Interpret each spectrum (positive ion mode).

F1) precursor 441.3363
69.0702:563[C5H9+] 81.0701:699[C6H9+] 95.0856:999[C7H11+] 107.0856:627[C8H11+] 109.1013:834[C8H13+] 121.1012:629 133.1012:468 135.1168:515 147.1168:426 441.3374:705[C29H45O3+ precursor]
Call: Composition C29H45O3+; not identified further. Retention time: 6.6 min.

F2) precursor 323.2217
71.0859:723[C5H11+] 83.0857:397[C6H11+] 99.0805:886[C6H11O+] 151.1118:687[C10H15O+] 175.1117:423[C12H15O+] 179.1067:667[C11H15O2+] 193.1223:779[C12H17O2+] 245.1901:999[C17H25O+] 273.1849:784[C18H25O2+] 291.1954:862[C18H27O3+]
Call: Composition C19H31O4+; not identified further. Retention time: 6.7 min.

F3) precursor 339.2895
55.0548:285[C4H7+] 57.0340:254[C3H5O+] 67.0546:258[C5H7+] 69.0702:587[C5H9+] 81.0701:417[C6H9+] 83.0857:508[C6H11+] 95.0856:441[C7H11+] 97.1013:360[C7H13+] 121.1012:272 339.2901:999[C21H39O3+ precursor]
Call: Composition C21H39O3+; not identified further. Likely class: Glycerolipids. Retention time: 6.7 min.

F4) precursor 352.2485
55.0548:233[C4H7+] 83.0857:999[C6H11+] 115.1118:469[C7H15O+] 138.0549:164[C7H8NO2+] 178.1227:57[C11H16NO+] 204.1020:198 236.1282:138[C13H18NO3+] 292.2273:202[C18H30NO2+] 320.2220:97[C19H30NO3+] 352.2487:138[C20H34NO4+ precursor]
Call: Ion C20H34NO4+, likely [M+H]+ of C20H33NO4; structure open. Retention time: 6.7 min.

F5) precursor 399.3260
69.0703:351[C5H9+] 81.0701:165[C6H9+] 83.0857:140[C6H11+] 93.0700:145[C7H9+] 95.0856:165[C7H11+] 107.0856:268[C8H11+] 121.1012:160 149.1326:181 163.1483:130[C12H19+] 399.3265:999[C27H43O2+ precursor]
Call: Composition C27H43O2+; not identified further. Retention time: 6.8 min.

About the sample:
Source given for the study: environmental samples
MS platform: Q Exactive
Study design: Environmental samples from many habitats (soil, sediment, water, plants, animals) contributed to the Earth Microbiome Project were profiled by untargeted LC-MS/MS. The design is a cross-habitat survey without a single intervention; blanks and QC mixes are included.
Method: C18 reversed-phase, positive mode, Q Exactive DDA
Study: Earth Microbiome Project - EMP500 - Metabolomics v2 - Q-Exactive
